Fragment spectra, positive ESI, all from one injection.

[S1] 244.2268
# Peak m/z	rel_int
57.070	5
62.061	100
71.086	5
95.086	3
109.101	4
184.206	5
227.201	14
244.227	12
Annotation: Neutral formula C14H29NO2 ([M+H]+); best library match N-lauroylethanolamine, SMILES CCCCCCCCCCCC(=O)NCCO. Shorthand NAE 12:0. Chain, branch and double-bond positions are not determined. Eluted at 10.8 min.
Assigned peaks: 57.070 C4H9+; 62.061 C2H8NO+; 71.086 C5H11+; 95.086 C7H11+; 109.101 C8H13+; 227.201 C14H27O2+ (loss of NH3); 244.227 C14H30NO2+ (precursor)

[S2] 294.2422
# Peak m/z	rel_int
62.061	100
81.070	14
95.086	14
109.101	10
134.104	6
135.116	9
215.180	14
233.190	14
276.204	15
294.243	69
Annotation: N-acylethanolamine; NAE 16:3; C18H31NO2; [M+H]+. Eluted at 10.9 min.
Assigned peaks: 62.061 C2H8NO+; 81.070 C6H9+; 95.086 C7H11+; 109.101 C8H13+; 135.116 C10H15+; 215.180 C16H23+ (loss of C2H9NO2); 233.190 C16H25O+ (loss of C2H7NO); 294.243 C18H32NO2+ (precursor)

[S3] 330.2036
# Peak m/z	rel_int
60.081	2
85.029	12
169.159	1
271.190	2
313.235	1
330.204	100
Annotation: Ion formula C18H29NNaO3+; adduct and structure open. Another ion of the same compound would help confirm this. (p = 0.98). Eluted at 11.0 min.
Assigned peaks: 60.081 C3H10N+; 85.029 C4H5O2+; 169.159 C11H21O+; 271.190 C16H26NNaO+•; 330.204 C18H29NNaO3+ (precursor)

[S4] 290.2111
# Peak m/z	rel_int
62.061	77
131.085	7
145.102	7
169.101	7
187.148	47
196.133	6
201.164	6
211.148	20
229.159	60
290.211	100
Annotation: Ion formula C18H28NO2+; adduct and structure open. (p = 0.99). Eluted at 11.0 min.
Assigned peaks: 62.061 C2H8NO+; 131.085 C10H11+; 145.102 C11H13+; 187.148 C14H19+; 196.133 C11H18NO2+ (loss of C7H10); 201.164 C15H21+ (loss of C3H7NO2); 211.148 C16H19+ (loss of C2H9NO2); 229.159 C16H21O+ (loss of C2H7NO); 290.211 C18H28NO2+ (precursor)

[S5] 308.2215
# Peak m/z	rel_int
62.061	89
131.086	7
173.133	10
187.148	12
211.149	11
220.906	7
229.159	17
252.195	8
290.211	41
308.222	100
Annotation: Ion formula C18H30NO3+; adduct and structure open. (p = 1.00). Eluted at 11.0 min.
Assigned peaks: 62.061 C2H8NO+; 131.086 C10H11+; 173.133 C13H17+; 187.148 C14H19+; 211.149 C16H19+ (loss of C2H11NO3); 229.159 C16H21O+ (loss of C2H9NO2); 252.195 C15H26NO2+ (loss of C3H4O); 290.211 C18H28NO2+ (loss of H2O); 308.222 C18H30NO3+ (precursor)

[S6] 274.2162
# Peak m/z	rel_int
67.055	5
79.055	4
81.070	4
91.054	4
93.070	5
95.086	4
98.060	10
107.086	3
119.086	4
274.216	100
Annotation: Ion formula C18H28NO+; adduct and structure open. (p = 0.91). Eluted at 11.0 min.
Assigned peaks: 67.055 C5H7+; 79.055 C6H7+; 81.070 C6H9+; 91.054 C7H7+; 93.070 C7H9+; 95.086 C7H11+; 98.060 C5H8NO+; 107.086 C8H11+; 119.086 C9H11+; 274.216 C18H28NO+ (precursor)

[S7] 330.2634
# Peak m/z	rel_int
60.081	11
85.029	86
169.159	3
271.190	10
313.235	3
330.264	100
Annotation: CAR 11:0, C18H35NO4, [M+H]+; acylcarnitine by its class-specific fragments. Eluted at 11.0 min.
Assigned peaks: 60.081 C3H10N+; 85.029 C4H5O2+; 271.190 C15H27O4+ (loss of C3H9N); 330.264 C18H36NO4+ (precursor)

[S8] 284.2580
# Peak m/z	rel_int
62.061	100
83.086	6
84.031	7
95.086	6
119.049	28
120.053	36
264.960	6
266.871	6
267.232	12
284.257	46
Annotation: N-acylethanolamine; NAE 15:1; C17H33NO2; [M+H]+. Eluted at 11.0 min.
Assigned peaks: 62.061 C2H8NO+; 83.086 C6H11+; 95.086 C7H11+; 267.232 C17H31O2+ (loss of NH3); 284.257 C17H34NO2+ (precursor)

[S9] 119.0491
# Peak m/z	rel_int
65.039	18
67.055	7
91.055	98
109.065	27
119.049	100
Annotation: Ion formula C8H7O+; adduct and structure open. (p = 1.00). Eluted at 11.0 min.
Assigned peaks: 65.039 C5H5+ (loss of C3H2O); 91.055 C7H7+ (loss of CO); 119.049 C8H7O+ (precursor)

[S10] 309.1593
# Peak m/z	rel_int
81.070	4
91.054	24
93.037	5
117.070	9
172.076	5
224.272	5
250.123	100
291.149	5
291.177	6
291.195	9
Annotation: Likely formula C19H20N2O2 ([M+H]+, ion C19H21N2O2+). (p = 0.90). Eluted at 11.1 min.
Assigned peaks: 81.070 C6H9+; 91.054 C7H7+; 117.070 C9H9+; 172.076 C11H10NO+; 250.123 C17H16NO+ (loss of C2H5NO); 291.149 C19H19N2O+ (loss of H2O)

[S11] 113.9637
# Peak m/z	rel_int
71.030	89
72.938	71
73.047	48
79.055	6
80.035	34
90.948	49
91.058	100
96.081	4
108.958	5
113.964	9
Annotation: No confident match or formula. Eluted at 11.1 min.

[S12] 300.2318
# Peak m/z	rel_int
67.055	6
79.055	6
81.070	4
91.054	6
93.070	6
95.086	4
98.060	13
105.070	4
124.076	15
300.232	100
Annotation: Ion formula C20H30NO+; adduct and structure open. (p = 0.93). Eluted at 11.1 min.
Assigned peaks: 67.055 C5H7+; 79.055 C6H7+; 81.070 C6H9+; 91.054 C7H7+; 93.070 C7H9+; 95.086 C7H11+; 98.060 C5H8NO+; 105.070 C8H9+; 124.076 C7H10NO+; 300.232 C20H30NO+ (precursor)

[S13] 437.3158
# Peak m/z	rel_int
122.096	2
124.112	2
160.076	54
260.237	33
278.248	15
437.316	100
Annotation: Likely formula C28H40N2O2 ([M+H]+, ion C28H41N2O2+). (p = 0.83). Eluted at 11.1 min.
Assigned peaks: 124.112 C8H14N+; 160.076 C10H10NO+; 260.237 C18H30N+; 278.248 C18H32NO+; 437.316 C28H41N2O2+ (precursor)

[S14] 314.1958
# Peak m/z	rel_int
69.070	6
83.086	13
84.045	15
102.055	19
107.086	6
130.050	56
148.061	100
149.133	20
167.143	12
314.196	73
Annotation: Ion formula C16H28NO5+; adduct and structure open. Likely class: Carboxylic acids and derivatives. (p = 0.99). Eluted at 11.1 min.
Assigned peaks: 69.070 C5H9+; 83.086 C6H11+; 84.045 C4H6NO+; 102.055 C4H8NO2+; 107.086 C8H11+; 130.050 C5H8NO3+; 148.061 C5H10NO4+; 149.133 C11H17+; 167.143 C11H19O+; 314.196 C16H28NO5+ (precursor)

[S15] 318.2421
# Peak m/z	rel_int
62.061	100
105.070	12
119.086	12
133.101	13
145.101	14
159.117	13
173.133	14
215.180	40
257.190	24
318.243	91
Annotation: Level 3: NAE 18:5 | C20H31NO2 | [M+H]+. Double-bond position and branching are not determined. Eluted at 11.2 min.
Assigned peaks: 62.061 C2H8NO+; 105.070 C8H9+; 119.086 C9H11+; 133.101 C10H13+; 145.101 C11H13+; 159.117 C12H15+; 173.133 C13H17+; 215.180 C16H23+; 257.190 C18H25O+ (loss of C2H7NO); 318.243 C20H32NO2+ (precursor)

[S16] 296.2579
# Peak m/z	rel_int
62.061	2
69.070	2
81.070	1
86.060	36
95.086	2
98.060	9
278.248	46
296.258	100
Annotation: Ion formula C18H34NO2+; adduct and structure open. (p = 0.99). Eluted at 11.2 min.
Assigned peaks: 86.060 C4H8NO+; 95.086 C7H11+; 98.060 C5H8NO+; 278.248 C18H32NO+ (loss of H2O); 296.258 C18H34NO2+ (precursor)

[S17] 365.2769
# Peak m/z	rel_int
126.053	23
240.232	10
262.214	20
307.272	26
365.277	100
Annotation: [M+Na]+ of C19H38N2O3: Lauramidopropyl betaine, CCCCCCCCCCCC(=O)NCCC[N+](C)(C)CC(=O)[O-], or an isomer much like it. (p = 0.94). Eluted at 11.3 min.
Assigned peaks: 126.053 C4H9NNaO2+; 240.232 C15H30NO+; 262.214 C15H29NNaO+; 307.272 C17H36N2NaO+ (loss of C2H2O2); 365.277 C19H38N2NaO3+ (precursor)
Ranked candidates for C19H38N2O3 [M+Na]+: Lauramidopropyl betaine, CCCCCCCCCCCC(=O)NCCC[N+](C)(C)CC(=O)[O-], p=0.94; other, p=0.06

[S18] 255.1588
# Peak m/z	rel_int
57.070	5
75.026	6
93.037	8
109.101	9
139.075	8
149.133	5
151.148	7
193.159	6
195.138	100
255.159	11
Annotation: Ion formula C14H23O4+; adduct and structure open. (p = 0.99). Eluted at 11.3 min.
Assigned peaks: 57.070 C4H9+; 109.101 C8H13+; 139.075 C8H11O2+; 149.133 C11H17+; 151.148 C11H19+; 193.159 C13H21O+ (loss of CH2O3); 195.138 C12H19O2+ (loss of C2H4O2); 255.159 C14H23O4+ (precursor)

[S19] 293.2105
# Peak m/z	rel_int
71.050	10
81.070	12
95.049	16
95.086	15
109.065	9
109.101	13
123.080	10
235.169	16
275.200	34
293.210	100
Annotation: Ion formula C18H29O3+; adduct and structure open. (p = 1.00). Eluted at 11.4 min.
Assigned peaks: 71.050 C4H7O+; 81.070 C6H9+; 95.049 C6H7O+; 95.086 C7H11+; 109.065 C7H9O+; 109.101 C8H13+; 123.080 C8H11O+; 235.169 C15H23O2+ (loss of C3H6O); 275.200 C18H27O2+ (loss of H2O); 293.210 C18H29O3+ (precursor)

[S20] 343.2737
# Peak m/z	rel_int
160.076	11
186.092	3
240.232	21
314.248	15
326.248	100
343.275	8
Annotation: Likely formula C22H34N2O ([M+H]+, ion C22H35N2O+). (p = 0.81). Eluted at 11.4 min.
Assigned peaks: 160.076 C10H10NO+; 240.232 C15H30NO+; 314.248 C21H32NO+ (loss of CH3N); 326.248 C22H32NO+ (loss of NH3); 343.275 C22H35N2O+ (precursor)
Ranked candidates for C22H34N2O [M+H]+: CCCCCCCCC=CCNCCc1c[nH]c2ccc(OC)cc12, p=0.08; CCCCCCCCCC=CCNCCc1c[nH]c2ccc(O)cc12 (in silico), p=0.06; CCCCCCCCCCCC1NCCc2c1[nH]c1ccc(O)cc21 (in silico), p=0.06; other, p=0.80

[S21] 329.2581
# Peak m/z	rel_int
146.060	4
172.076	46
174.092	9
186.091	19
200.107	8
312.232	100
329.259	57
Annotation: Likely formula C21H32N2O ([M+H]+, ion C21H33N2O+). (p = 0.70). Eluted at 11.4 min.
Assigned peaks: 172.076 C11H10NO+; 174.092 C11H12NO+; 186.091 C12H12NO+; 200.107 C13H14NO+; 312.232 C21H30NO+ (loss of NH3); 329.259 C21H33N2O+ (precursor)
Ranked candidates for C21H32N2O [M+H]+: CCCCCCCCC=CCNCCc1c[nH]c2ccc(O)cc12, p=0.11; CCCCCCCCCCC1NCCc2c1[nH]c1ccc(O)cc21 (in silico), p=0.07; other, p=0.82

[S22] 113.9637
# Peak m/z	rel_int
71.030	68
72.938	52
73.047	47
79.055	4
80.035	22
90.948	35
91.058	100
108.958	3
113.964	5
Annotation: Unassigned. Eluted at 11.4 min.

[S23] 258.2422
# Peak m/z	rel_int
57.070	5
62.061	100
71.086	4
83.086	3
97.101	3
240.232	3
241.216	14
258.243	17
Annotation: Fragments are those of a N-acylethanolamine. Mass fits NAE 13:0, C15H31NO2, as [M+H]+. Branching and the place of the chain on the backbone are not determined. Eluted at 11.5 min.
Assigned peaks: 57.070 C4H9+; 62.061 C2H8NO+; 71.086 C5H11+; 241.216 C15H29O2+ (loss of NH3); 258.243 C15H32NO2+ (precursor)

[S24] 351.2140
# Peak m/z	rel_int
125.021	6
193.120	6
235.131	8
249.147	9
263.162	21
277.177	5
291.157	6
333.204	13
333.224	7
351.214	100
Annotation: Likely formula C18H32O5 ([M+Na]+, ion C18H32NaO5+). (p = 0.95). Eluted at 11.5 min.
Assigned peaks: 125.021 C4H6NaO3+; 193.120 C10H18NaO2+; 235.131 C12H20NaO3+; 249.147 C13H22NaO3+; 263.162 C14H24NaO3+ (loss of C4H8O2); 277.177 C15H26NaO3+ (loss of C3H6O2); 291.157 C15H24NaO4+ (loss of C3H8O); 333.204 C18H30NaO4+ (loss of H2O); 351.214 C18H32NaO5+ (precursor)

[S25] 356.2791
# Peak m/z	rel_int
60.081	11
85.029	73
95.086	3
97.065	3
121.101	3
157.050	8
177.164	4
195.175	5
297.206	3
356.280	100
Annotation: Level 3: CAR 13:1 | C20H37NO4 | [M+H]+. Eluted at 11.5 min.
Assigned peaks: 60.081 C3H10N+; 85.029 C4H5O2+; 121.101 C9H13+; 157.050 C7H9O4+; 177.164 C13H21+; 195.175 C13H23O+; 356.280 C20H38NO4+ (precursor)

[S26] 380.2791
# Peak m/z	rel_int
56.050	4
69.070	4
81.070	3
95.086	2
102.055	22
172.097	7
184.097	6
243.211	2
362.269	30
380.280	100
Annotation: Ion formula C22H38NO4+; adduct and structure open. (p = 0.99). Eluted at 11.6 min.
Assigned peaks: 56.050 C3H6N+; 69.070 C5H9+; 81.070 C6H9+; 95.086 C7H11+; 102.055 C4H8NO2+; 172.097 C8H14NO3+; 184.097 C9H14NO3+; 243.211 C18H27+; 362.269 C22H36NO3+ (loss of H2O); 380.280 C22H38NO4+ (precursor)

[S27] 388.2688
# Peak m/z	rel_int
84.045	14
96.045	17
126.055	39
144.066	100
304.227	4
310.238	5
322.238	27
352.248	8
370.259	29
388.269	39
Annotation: Ion formula C20H38NO6+; adduct and structure open. (p = 0.96). Eluted at 11.6 min.
Assigned peaks: 84.045 C4H6NO+; 96.045 C5H6NO+; 126.055 C6H8NO2+; 144.066 C6H10NO3+; 304.227 C19H30NO2+ (loss of CH8O4); 310.238 C18H32NO3+ (loss of C2H6O3); 322.238 C19H32NO3+ (loss of CH6O3); 352.248 C20H34NO4+ (loss of 2 H2O); 370.259 C20H36NO5+ (loss of H2O); 388.269 C20H38NO6+ (precursor)

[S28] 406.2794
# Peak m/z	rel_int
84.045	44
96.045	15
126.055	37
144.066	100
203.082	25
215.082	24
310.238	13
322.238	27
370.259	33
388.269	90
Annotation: Likely formula C20H39NO7 ([M+H]+, ion C20H40NO7+). (p = 0.96). Eluted at 11.6 min.
Assigned peaks: 84.045 C4H6NO+; 96.045 C5H6NO+; 126.055 C6H8NO2+; 144.066 C6H10NO3+; 310.238 C18H32NO3+ (loss of C2H8O4); 322.238 C19H32NO3+ (loss of CH8O4); 370.259 C20H36NO5+ (loss of 2 H2O); 388.269 C20H38NO6+ (loss of H2O)
Ranked candidates for C20H39NO7 [M+H]+: CCCCCCCCCCCC(O)CC(=O)NC(C=O)C(O)C(O)C(O)CO, p=0.15; CCCCCCCCCCCC(O)CC(=O)NC1C(O)OC(CO)C(O)C1O (in silico), p=0.06; CCCCCCCCCCCCC(O)C(=O)NC(C=O)C(O)C(O)C(O)CO, p=0.04; other, p=0.75

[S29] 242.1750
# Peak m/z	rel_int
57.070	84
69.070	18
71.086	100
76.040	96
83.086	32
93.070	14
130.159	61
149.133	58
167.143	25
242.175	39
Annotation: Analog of N-Nonanoylglycine (CCCCCCCCC(=O)NCC(=O)O); mass difference +26.0157, +C2H2. Formula C13H23NO3, [M+H]+. Reads as C2H2 more (two carbons and a double bond). The link is tentative. Eluted at 11.6 min.
Assigned peaks: 57.070 C4H9+; 71.086 C5H11+; 76.040 C2H6NO2+; 83.086 C6H11+; 93.070 C7H9+; 149.133 C11H17+ (loss of C2H7NO3); 167.143 C11H19O+ (loss of C2H5NO2); 242.175 C13H24NO3+ (precursor)

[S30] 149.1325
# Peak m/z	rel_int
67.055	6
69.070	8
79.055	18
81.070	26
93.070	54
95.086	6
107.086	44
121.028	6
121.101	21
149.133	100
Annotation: Ion formula C11H17+; adduct and structure open. (p = 1.00). Eluted at 11.7 min.
Assigned peaks: 67.055 C5H7+ (loss of C6H10); 69.070 C5H9+ (loss of C6H8); 79.055 C6H7+ (loss of C5H10); 81.070 C6H9+ (loss of C5H8); 93.070 C7H9+ (loss of C4H8); 95.086 C7H11+ (loss of C4H6); 107.086 C8H11+ (loss of C3H6); 121.101 C9H13+ (loss of C2H4); 149.133 C11H17+ (precursor)

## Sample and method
Source: Caenorhabditis elegans
Instrument: Q Exactive HF
Sample metadata: strain: N2 (wild type); material: worm body (endo-metabolome); method: positive mode, MS2 top10; genotype: wild type
Project: Serotonin biosynthesis and metabolism in C. elegans
